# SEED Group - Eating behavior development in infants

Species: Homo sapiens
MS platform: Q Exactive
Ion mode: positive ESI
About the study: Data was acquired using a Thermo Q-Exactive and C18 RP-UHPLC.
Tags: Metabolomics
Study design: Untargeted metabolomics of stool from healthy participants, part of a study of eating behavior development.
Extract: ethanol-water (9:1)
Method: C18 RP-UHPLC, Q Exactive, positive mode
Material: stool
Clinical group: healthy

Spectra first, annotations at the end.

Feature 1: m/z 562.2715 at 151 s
{60.0448, 8} "C2H6NO+"
{70.0654, 8} "C4H8N+"
{86.0965, 55} "C5H12N+"
{87.0553, 6} "C3H7N2O+"
{173.1284, 95} "C8H17N2O2+"
{183.1127, 6} "C9H15N2O2+"
{201.1232, 100} "C9H17N2O3+"
{229.1182, 25} "C10H17N2O4+"
{247.1285, 8} "C10H19N2O5+"
{316.1499, 49} "C13H22N3O6+"
{481.2616, 14}
{482.2651, 7}
Feature 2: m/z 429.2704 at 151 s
{70.0654, 79} "C4H8N+"
{86.0964, 12} "C5H12N+"
{87.0441, 28} "C4H7O2+"
{89.0597, 69} "C4H9O2+"
{101.0709, 6} "C4H9N2O+"
{102.0549, 15} "C4H8NO2+"
{103.0389, 81} "C4H7O3+"
{113.0596, 8} "C6H9O2+"
{131.0702, 9} "C6H11O3+"
{133.0858, 36}
{147.0652, 7} "C6H11O4+"
{173.1284, 7} "C8H17N2O2+"
{175.0964, 4} "C8H15O4+"
{177.1122, 7} "C8H17O4+"
{187.1439, 21} "C9H19N2O2+"
{215.1391, 100} "C10H19N2O3+"
{216.1424, 5}
{229.1545, 34} "C11H21N2O3+"
Feature 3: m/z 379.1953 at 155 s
{70.0654, 20} "C4H8N+"
{72.0810, 100} "C4H10N+"
{84.0445, 6} "C4H6NO+"
{84.0808, 8} "C5H10N+"
{86.0965, 21} "C5H12N+"
{98.0964, 9} "C6H12N+"
{112.1121, 7} "C7H14N+"
{120.0807, 74} "C8H10N+"
{127.0866, 15} "C6H11N2O+"
{129.1021, 60} "C6H13N2O+"
{141.1021, 20} "C7H13N2O+"
{157.0973, 14} "C7H13N2O2+"
{166.0863, 45} "C9H12NO2+"
{169.0971, 19} "C8H13N2O2+"
{169.1335, 14} "C9H17N2O+"
{177.1021, 14} "C10H13N2O+"
{186.1236, 65} "C8H16N3O2+"
{187.1077, 64} "C8H15N2O3+"
{214.1185, 18} "C9H16N3O3+"
{215.1028, 14} "C9H15N2O4+"
{223.1077, 30} "C11H15N2O3+"
{227.1040, 13}
Feature 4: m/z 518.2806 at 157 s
{70.0654, 10} "C4H8N+"
{75.0555, 10} "C2H7N2O+"
{84.0808, 4} "C5H10N+"
{86.0965, 86} "C5H12N+"
{120.0655, 5} "C4H10NO3+"
{129.1021, 5} "C6H13N2O+"
{143.1179, 100} "C7H15N2O+"
{171.1127, 48} "C8H15N2O2+"
{187.1440, 10} "C9H19N2O2+"
{201.1232, 44} "C9H17N2O3+"
{211.1803, 5} "C12H23N2O+"
{215.1390, 9} "C10H19N2O3+"
{229.1181, 16} "C10H17N2O4+"
{233.1494, 6} "C10H21N2O4+"
{286.1391, 58} "C12H20N3O5+"
{330.1656, 8} "C14H24N3O6+"
{371.2286, 9}
{399.2227, 4} "C18H31N4O6+"
Feature 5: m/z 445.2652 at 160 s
{70.0654, 5} "C4H8N+"
{72.0810, 22} "C4H10N+"
{86.0965, 100} "C5H12N+"
{87.0440, 5} "C4H7O2+"
{89.0597, 9} "C4H9O2+"
{101.0597, 4} "C5H9O2+"
{102.0549, 7} "C4H8NO2+"
{103.0389, 7} "C4H7O3+"
{129.1021, 5} "C6H13N2O+"
{132.1018, 5} "C6H14NO2+"
{133.0859, 6}
{157.1335, 4} "C8H17N2O+"
{173.0921, 5} "C7H13N2O3+"
{197.1284, 6} "C10H17N2O2+"
{201.0869, 6} "C8H13N2O4+"
{203.1390, 19} "C9H19N2O3+"
{215.1391, 23} "C10H19N2O3+"
{243.1337, 29} "C11H19N2O4+"
Feature 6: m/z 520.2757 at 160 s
{70.0654, 59} "C4H8N+"
{72.0810, 7} "C4H10N+"
{86.0964, 16} "C5H12N+"
{89.0597, 6}
{120.0807, 52} "C8H10N+"
{133.0859, 4}
{143.1178, 27} "C7H15N2O+"
{171.1127, 19} "C8H15N2O2+"
{203.1024, 100} "C8H15N2O4+"
{217.1339, 5} "C13H17N2O+"
{245.1283, 5} "C14H17N2O2+"
{350.1709, 13} "C17H24N3O5+"
Feature 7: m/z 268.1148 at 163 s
{56.9652, 4}
{60.0448, 4} "C2H6NO+"
{70.0654, 7} "C4H8N+"
{72.0810, 6} "C4H10N+"
{84.0444, 4} "C4H6NO+"
{84.0808, 10} "C5H10N+"
{86.0964, 13} "C5H12N+"
{110.0713, 5}
{119.0015, 4}
{120.0807, 18} "C8H10N+"
{129.1021, 8}
{152.0316, 7} "C5H7NNaO3+"
{163.0278, 10}
{170.0423, 10} "C5H9NNaO4+ (loss of C6H10O)"
{189.0431, 5}
{204.0179, 7}
{207.0538, 10}
{224.0640, 4}
{233.0695, 11}
{246.0775, 15}
{251.0798, 6}
{268.1157, 100} "C11H19NNaO5+ (precursor)"
Feature 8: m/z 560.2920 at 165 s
{70.0654, 9} "C4H8N+"
{72.0810, 4} "C4H10N+"
{84.0444, 7} "C4H6NO+"
{86.0964, 55} "C5H12N+"
{90.0549, 7} "C3H8NO2+"
{101.0708, 6} "C4H9N2O+"
{102.0549, 16} "C4H8NO2+"
{129.1021, 5} "C6H13N2O+"
{143.1178, 8} "C7H15N2O+"
{171.1125, 5} "C8H15N2O2+"
{183.1128, 6} "C9H15N2O2+"
{197.1282, 12} "C10H17N2O2+"
{201.1231, 100} "C9H17N2O3+"
{202.1266, 5}
{203.1388, 7} "C9H19N2O3+"
{215.1391, 10} "C10H19N2O3+"
{225.1234, 4} "C11H17N2O3+"
{229.1182, 41} "C10H17N2O4+"
{243.1335, 6} "C11H19N2O4+"
{300.1544, 6} "C13H22N3O5+"
{358.1608, 26} "C15H24N3O7+"
Feature 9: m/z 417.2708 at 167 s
{59.0495, 7} "C3H7O+"
{70.0653, 7} "C4H8N+"
{72.0810, 100} "C4H10N+"
{86.0964, 31} "C5H12N+"
{87.0552, 5} "C3H7N2O+"
{89.0596, 17} "C4H9O2+"
{114.0912, 4} "C6H12NO+"
{117.0545, 30} "C5H9O3+"
{132.1017, 7} "C6H14NO2+"
{133.0858, 9}
{159.1127, 72} "C7H15N2O2+"
{187.1075, 51} "C8H15N2O3+"
{231.1701, 39} "C11H23N2O3+"
{241.1544, 5} "C12H21N2O3+"
{286.1751, 8} "C13H24N3O4+"
Feature 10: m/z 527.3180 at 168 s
{70.0653, 47} "C4H8N+"
{72.0810, 7} "C4H10N+"
{86.0964, 59} "C5H12N+"
{87.0440, 8} "C4H7O2+"
{120.0807, 5} "C8H10N+"
{141.1020, 8} "C7H13N2O+"
{155.1177, 11} "C8H15N2O+"
{183.1126, 12} "C9H15N2O2+"
{187.1075, 81} "C8H15N2O3+"
{200.1391, 100} "C9H18N3O2+"
{228.1341, 66} "C10H18N3O3+"
{229.1550, 6} "C11H21N2O3+"
{300.1910, 5} "C14H26N3O4+"
{341.2182, 20} "C16H29N4O4+"
Feature 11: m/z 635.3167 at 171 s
{86.0965, 52} "C5H12N+"
{89.0597, 34} "C4H9O2+"
{115.0501, 19} "C4H7N2O2+"
{120.0807, 100} "C8H10N+"
{129.0657, 19} "C5H9N2O2+"
{132.1018, 24} "C6H14NO2+"
{133.0858, 21}
{141.0657, 25} "C6H9N2O2+"
{143.1178, 40} "C7H15N2O+"
{172.0716, 56} "C6H10N3O3+"
{177.1015, 43} "C10H13N2O+"
{189.1233, 41} "C8H17N2O3+"
{198.0872, 25} "C8H12N3O3+"
{203.1175, 23} "C12H15N2O+"
{215.1140, 39} "C8H15N4O3+"
{229.0934, 18}
{243.1086, 33} "C9H15N4O4+"
{274.1181, 34} "C14H16N3O3+"
{300.1294, 25}
{345.1559, 20}
{419.2036, 21}
{429.1879, 23}
Feature 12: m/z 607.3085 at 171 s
{70.0654, 87} "C4H8N+"
{72.0810, 39} "C4H10N+"
{86.0965, 31} "C5H12N+"
{87.0553, 13} "C3H7N2O+"
{89.0598, 13} "C4H9O2+"
{115.0865, 22} "C5H11N2O+"
{120.0807, 100} "C8H10N+"
{129.1022, 9} "C6H13N2O+"
{136.0757, 10} "C8H10NO+"
{184.0719, 10} "C7H10N3O3+"
{185.0556, 9} "C7H9N2O4+"
{198.1236, 11} "C9H16N3O2+"
{202.0821, 12} "C7H12N3O4+"
{219.1492, 57} "C13H19N2O+"
{223.1076, 14} "C11H15N2O3+"
{226.1186, 48} "C10H16N3O3+"
{230.0771, 34} "C8H12N3O5+"
{242.1498, 17} "C11H20N3O3+"
{243.1333, 11} "C11H19N2O4+"
{247.1463, 17}
{357.2132, 60}
{361.1725, 12} "C14H25N4O7+"
Feature 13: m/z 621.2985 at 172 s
{86.0964, 100} "C5H12N+"
{115.0501, 12} "C4H7N2O2+"
{120.0807, 21} "C8H10N+"
{127.0501, 10} "C5H7N2O2+"
{143.1178, 13} "C7H15N2O+"
{155.1178, 7} "C8H15N2O+"
{166.0862, 34} "C9H12NO2+"
{172.0715, 18} "C6H10N3O3+"
{177.1020, 7} "C10H13N2O+"
{183.1126, 14} "C9H15N2O2+"
{223.1076, 25} "C11H15N2O3+"
{229.0931, 11} "C8H13N4O4+"
{240.1338, 11} "C11H18N3O3+"
{257.1604, 20} "C11H21N4O3+"
{297.1548, 8}
{314.1813, 16}
{319.1398, 5}
{337.1500, 10}
{342.1769, 6}
{371.2036, 8}
{381.1878, 6}
{438.2094, 6} "C18H28N7O6+"
Feature 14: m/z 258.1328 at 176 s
{55.0547, 19}
{69.0701, 8} "C5H9+"
{70.0654, 4} "C4H8N+"
{72.0810, 5} "C4H10N+"
{83.0856, 44} "C6H11+"
{84.0444, 34} "C4H6NO+"
{84.0808, 5} "C5H10N+"
{86.0964, 11} "C5H12N+"
{102.0549, 27} "C4H8NO2+"
{111.0803, 18} "C7H11O+"
{130.0498, 89} "C5H8NO3+"
{148.0603, 100} "C5H10NO4+"
{212.1278, 10} "C11H18NO3+ (loss of CH2O2)"
{258.1332, 62} "C12H20NO5+ (precursor)"
Feature 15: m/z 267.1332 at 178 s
{84.0808, 7} "C5H10N+"
{86.0964, 4} "C5H12N+"
{120.0807, 4} "C8H10N+"
{134.0963, 100} "C9H12N+"
{135.0998, 4}
{161.1073, 23} "C10H13N2+"
{162.0912, 48} "C10H12NO+"
{191.0700, 25} "C11H11O3+ (loss of C2H8N2O)"
{192.0734, 6}
{197.1283, 25} "C10H17N2O2+ (loss of C3H2O2)"
{225.1234, 5} "C11H17N2O3+ (loss of C2H2O)"
{239.1388, 25} "C12H19N2O3+ (loss of CO)"
Feature 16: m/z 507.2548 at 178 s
{86.0965, 100} "C5H12N+"
{115.0501, 7} "C4H7N2O2+"
{120.0807, 32} "C8H10N+"
{166.0863, 42} "C9H12NO2+"
{171.1127, 4} "C8H15N2O2+"
{177.1020, 4} "C10H13N2O+"
{183.1127, 6} "C9H15N2O2+"
{223.1077, 10} "C11H15N2O3+"
{228.1342, 8} "C10H18N3O3+"
{229.0932, 5} "C8H13N4O4+"
{240.1340, 6} "C11H18N3O3+"
{257.1605, 6} "C11H21N4O3+"
{280.1286, 11} "C13H18N3O4+"
{285.1551, 7} "C12H21N4O4+"
{314.1815, 10} "C13H24N5O4+"
Feature 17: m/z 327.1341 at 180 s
{70.0654, 7} "C4H8N+"
{84.0808, 4} "C5H10N+"
{86.0965, 14} "C5H12N+"
{89.0597, 20} "C4H9O2+"
{133.0859, 10}
{154.0838, 9} "C6H13NNaO2+"
{169.1336, 6} "C9H17N2O+"
{214.0508, 100} "C7H13NNaO3S+"
{327.1353, 87} "C13H24N2NaO4S+ (precursor)"
Feature 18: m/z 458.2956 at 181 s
{70.0654, 19} "C4H8N+"
{72.0810, 40} "C4H10N+"
{86.0965, 90} "C5H12N+"
{89.0597, 19}
{127.0865, 12} "C6H11N2O+"
{133.0859, 9}
{136.0758, 4} "C8H10NO+"
{141.1021, 17} "C7H13N2O+"
{151.0753, 6} "C9H11O2+"
{169.0971, 18} "C8H13N2O2+"
{186.1236, 100} "C8H16N3O2+"
{200.1392, 5} "C9H18N3O2+"
{214.1185, 54} "C9H16N3O3+"
{229.1547, 10} "C11H21N2O3+"
{230.1581, 7}
{245.1857, 22} "C12H25N2O3+"
{327.2021, 12} "C15H27N4O4+"
Feature 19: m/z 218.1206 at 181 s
{79.0543, 4} "C6H7+"
{81.0700, 90} "C6H9+"
{84.0808, 4} "C5H10N+"
{86.0965, 7} "C5H12N+"
{95.0855, 81} "C7H11+"
{99.0804, 14} "C6H11O+"
{105.0698, 5} "C8H9+"
{110.0712, 4}
{123.0803, 100} "C8H11O+ (loss of C2H9NOS)"
{141.0909, 47} "C8H13O2+ (loss of C2H7NS)"
{201.0941, 17} "C10H17O2S+ (loss of NH3)"
Feature 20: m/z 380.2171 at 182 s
{70.0654, 10} "C4H8N+"
{72.0810, 5} "C4H10N+"
{74.0602, 13} "C3H8NO+"
{84.0445, 6} "C4H6NO+"
{84.0808, 7} "C5H10N+"
{86.0965, 39} "C5H12N+"
{95.0855, 6} "C7H11+"
{101.0709, 23} "C4H9N2O+"
{109.1012, 5} "C8H13+"
{120.0807, 26} "C8H10N+"
{123.1168, 8} "C9H15+"
{129.1022, 5} "C6H13N2O+"
{142.1225, 5} "C8H16NO+"
{143.1179, 8} "C7H15N2O+"
{151.1118, 11} "C10H15O+"
{166.0862, 8} "C9H12NO2+"
{169.1219, 9} "C10H17O2+"
{187.1440, 100} "C9H19N2O2+"
{215.1391, 20} "C10H19N2O3+"
{221.1286, 27} "C12H17N2O2+"
{249.1233, 5} "C13H17N2O3+"
{334.1291, 7}

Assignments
1 (562.2715): Likely formula C23H39N5O11 ([M+H]+, ion C23H40N5O11+).
2 (429.2704): The ion is C20H37N4O6+.
3 (379.1953): Likely formula C18H26N4O5 ([M+H]+, ion C18H27N4O5+).
4 (518.2806): Likely formula C22H39N5O9 ([M+H]+, ion C22H40N5O9+). Likely class: Carboxylic acids and derivatives.
5 (445.2652): Likely formula C20H36N4O7 ([M+H]+, ion C20H37N4O7+).
Candidates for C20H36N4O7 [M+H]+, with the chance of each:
- 0.10 CCC(C)C(NC(=O)C(C)NC(=O)C(CCC(=O)O)NC(=O)C(N)CC(C)C)C(=O)O (in silico)
- 0.90 not listed
6 (520.2757): Likely formula C25H37N5O7 ([M+H]+, ion C25H38N5O7+). Likely class: Polypeptides.
Candidates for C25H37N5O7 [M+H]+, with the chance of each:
- 0.14 CC(N)C(=O)NC(C(=O)NC(Cc1ccccc1)C(=O)N1CCCC1C(=O)NC(CO)C(=O)O)C(C)C (in silico)
- 0.86 not listed
7 (268.1148): The ion is C11H19NNaO5+. Another ion of the same compound would help confirm this.
8 (560.2920): Likely formula C24H41N5O10 ([M+H]+, ion C24H42N5O10+).
9 (417.2708): Likely formula C19H36N4O6 ([M+H]+, ion C19H37N4O6+).
10 (527.3180): Likely formula C24H42N6O7 ([M+H]+, ion C24H43N6O7+). Likely class: Polypeptides.
11 (635.3167): Likely formula C28H42N8O9 ([M+H]+, ion C28H43N8O9+). Likely class: Polypeptides.
12 (607.3085): Likely formula C28H42N6O9 ([M+H]+, ion C28H43N6O9+). Likely class: Polypeptides.
13 (621.2985): Likely formula C27H40N8O9 ([M+H]+, ion C27H41N8O9+). Likely class: Polypeptides.
Candidates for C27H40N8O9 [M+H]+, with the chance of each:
- 0.11 CC(C)CC(NC(=O)CNC(=O)CNC(=O)CN)C(=O)NCC(=O)NCC(=O)NCC(=O)NC(Cc1ccccc1)C(=O)O (in silico)
- 0.89 not listed
14 (258.1328): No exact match. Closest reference: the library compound, CCCC=CC(=O)NC(CCC(=O)O)C(=O)O ([M+H]+ 244.1179), shifted by +14.0157 (+CH2). So [M+H]+ of C12H19NO5. Probably one more CH2 (methylated form or homolog); the site is not known. The scaffold is a hypothesis.
15 (267.1332): Likely formula C13H18N2O4 ([M+H]+, ion C13H19N2O4+). Likely class: Carboxylic acids and derivatives.
Candidates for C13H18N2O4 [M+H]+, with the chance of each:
- 0.19 CC(=O)NC(CCCCn1cccc1C=O)C(=O)O (in silico)
- 0.81 not listed
16 (507.2548): Likely formula C23H34N6O7 ([M+H]+, ion C23H35N6O7+). Likely class: Polypeptides.
Candidates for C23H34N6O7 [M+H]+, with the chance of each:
- 0.18 CC(C)CC(N)C(=O)NCC(=O)NCC(=O)NCC(=O)NCC(=O)NC(Cc1ccccc1)C(=O)O (in silico)
- 0.82 not listed
17 (327.1341): Likely formula C13H24N2O4S ([M+Na]+, ion C13H24N2NaO4S+). Likely class: Carboxylic acids and derivatives.
Candidates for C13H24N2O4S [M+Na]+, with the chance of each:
- 0.16 N-acetyl-methionyl-isoleucine, CCC(C)C(NC(=O)C(CCSC)NC(C)=O)C(=O)O
- 0.84 not listed
18 (458.2956): Likely formula C21H39N5O6 ([M+H]+, ion C21H40N5O6+).
19 (218.1206): Best ion formula, uncertain: C10H20NO2S+.
20 (380.2171): Likely formula C19H29N3O5 ([M+H]+, ion C19H30N3O5+). Likely class: Polypeptides.
Candidates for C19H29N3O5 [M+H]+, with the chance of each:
- 0.44 Thr-Ile-Phe, CCC(C)C(NC(=O)C(N)C(C)O)C(=O)NC(Cc1ccccc1)C(=O)O
- 0.07 Thr-Leu-Phe, CC(C)CC(NC(=O)C(N)C(C)O)C(=O)NC(Cc1ccccc1)C(=O)O
- 0.49 not listed
